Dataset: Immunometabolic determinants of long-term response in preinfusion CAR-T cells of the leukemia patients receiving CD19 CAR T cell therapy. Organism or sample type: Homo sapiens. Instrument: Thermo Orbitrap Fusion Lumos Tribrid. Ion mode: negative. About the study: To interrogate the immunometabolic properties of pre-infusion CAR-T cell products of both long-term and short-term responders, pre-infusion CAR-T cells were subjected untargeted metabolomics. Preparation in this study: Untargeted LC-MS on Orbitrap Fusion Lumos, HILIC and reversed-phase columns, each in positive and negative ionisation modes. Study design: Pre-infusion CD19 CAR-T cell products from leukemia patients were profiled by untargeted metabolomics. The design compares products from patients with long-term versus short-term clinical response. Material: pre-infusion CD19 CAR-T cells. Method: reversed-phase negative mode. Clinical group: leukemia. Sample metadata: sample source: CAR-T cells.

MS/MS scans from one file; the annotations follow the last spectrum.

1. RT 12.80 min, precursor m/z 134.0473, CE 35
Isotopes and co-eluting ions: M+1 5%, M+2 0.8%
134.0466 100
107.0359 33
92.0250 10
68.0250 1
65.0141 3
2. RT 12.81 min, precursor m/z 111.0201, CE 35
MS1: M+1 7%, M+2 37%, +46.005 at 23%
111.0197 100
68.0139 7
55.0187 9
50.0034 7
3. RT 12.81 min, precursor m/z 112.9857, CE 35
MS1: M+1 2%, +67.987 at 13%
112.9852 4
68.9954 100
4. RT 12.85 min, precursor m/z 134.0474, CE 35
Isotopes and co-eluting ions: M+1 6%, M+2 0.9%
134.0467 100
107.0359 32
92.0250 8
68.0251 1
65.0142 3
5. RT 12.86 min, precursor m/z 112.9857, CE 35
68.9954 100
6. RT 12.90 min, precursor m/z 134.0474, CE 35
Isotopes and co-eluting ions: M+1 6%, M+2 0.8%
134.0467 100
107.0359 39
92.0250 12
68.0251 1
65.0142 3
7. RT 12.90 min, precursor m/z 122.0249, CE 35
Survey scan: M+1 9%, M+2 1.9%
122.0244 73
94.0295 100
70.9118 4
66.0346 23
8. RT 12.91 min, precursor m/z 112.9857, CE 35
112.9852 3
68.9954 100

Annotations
1 (134.0473): Adenine, Nc1nc[nH]c2ncnc1-2; C5H5N5, [M-H]-. No standard was run.
Annotated peaks: m/z 134.0466 C5H4N5- (precursor) | m/z 107.0359 C4H3N4- (loss of HCN) | m/z 92.0250 C4H2N3- (loss of CH2N2) | m/z 65.0141 C3HN2- (loss of C2H3N3)
Structure candidates for C5H5N5 [M-H]-, most likely first: Adenine, Nc1nc[nH]c2ncnc1-2, p=95% | none of these, p=5%
2 (111.0201): Likely formula C4H4N2O2 ([M-H]-, ion C4H3N2O2-). Confidence 0.90.
Annotated peaks: m/z 111.0197 C4H3N2O2- (precursor) | m/z 68.0139 C3H2NO- (loss of HNCO) | m/z 55.0187 C3H3O- (loss of CN2O) | m/z 50.0034 C3N- (loss of CH3NO2)
Structure candidates for C4H4N2O2 [M-H]-, most likely first: 6-hydroxy-4H-pyridazin-3-one, O=C1CC=C(O)N=N1, p=33% | Cellocidin, NC(=O)C#CC(N)=O, p=5% | O=C1C=CC(=NO)N1, p=5% | none of these, p=57%
3 (112.9857): Likely formula C2HF3O2 ([M-H]-, ion C2F3O2-). Likely class: Carboxylic acids and derivatives. Confidence 0.97.
Annotated peaks: m/z 112.9852 C2F3O2- (precursor) | m/z 68.9954 CF3- (loss of CO2)
Structure candidates for C2HF3O2 [M-H]-, most likely first: Trifluoroacetic acid, O=C(O)C(F)(F)F, p=53% | none of these, p=47%
4 (134.0474): Adenine, Nc1nc[nH]c2ncnc1-2; C5H5N5, [M-H]-. No standard was run.
Annotated peaks: m/z 134.0467 C5H4N5- (precursor) | m/z 107.0359 C4H3N4- (loss of HCN) | m/z 92.0250 C4H2N3- (loss of CH2N2) | m/z 65.0142 C3HN2- (loss of C2H3N3)
Structure candidates for C5H5N5 [M-H]-, most likely first: Adenine, Nc1nc[nH]c2ncnc1-2, p=95% | none of these, p=5%
5 (112.9857): Likely formula C2HF3O2 ([M-H]-, ion C2F3O2-). Likely class: Carboxylic acids and derivatives.
Annotated peaks: m/z 68.9954 CF3- (loss of CO2)
Structure candidates for C2HF3O2 [M-H]-, most likely first: Trifluoroacetic acid, O=C(O)C(F)(F)F, p=53% | none of these, p=47%
6 (134.0474): Adenine, Nc1nc[nH]c2ncnc1-2; C5H5N5, [M-H]-. No standard was run. Confidence 0.95.
Annotated peaks: m/z 134.0467 C5H4N5- (precursor) | m/z 107.0359 C4H3N4- (loss of HCN) | m/z 92.0250 C4H2N3- (loss of CH2N2) | m/z 65.0142 C3HN2- (loss of C2H3N3)
Structure candidates for C5H5N5 [M-H]-, most likely first: Adenine, Nc1nc[nH]c2ncnc1-2, p=95% | none of these, p=5%
7 (122.0249): Likely formula C6H5NO2 ([M-H]-, ion C6H4NO2-). Confidence 0.91.
Annotated peaks: m/z 122.0244 C6H4NO2- (precursor) | m/z 94.0295 C5H4NO- (loss of CO) | m/z 66.0346 C4H4N- (loss of C2O2)
Structure candidates for C6H5NO2 [M-H]-, most likely first: 3-Hydroxyisonicotinaldehyde, O=Cc1ccncc1O, p=7% | 4-oxo-1H-pyridine-2-carbaldehyde, O=Cc1cc(=O)cc[nH]1, p=4% | 4-oxo-3H-pyridine-2-carbaldehyde, O=CC1=NC=CC(=O)C1, p=3% | none of these, p=86%
8 (112.9857): Likely formula C2HF3O2 ([M-H]-, ion C2F3O2-). Likely class: Carboxylic acids and derivatives.
Annotated peaks: m/z 112.9852 C2F3O2- (precursor) | m/z 68.9954 CF3- (loss of CO2)
Structure candidates for C2HF3O2 [M-H]-, most likely first: Trifluoroacetic acid, O=C(O)C(F)(F)F, p=53% | none of these, p=47%
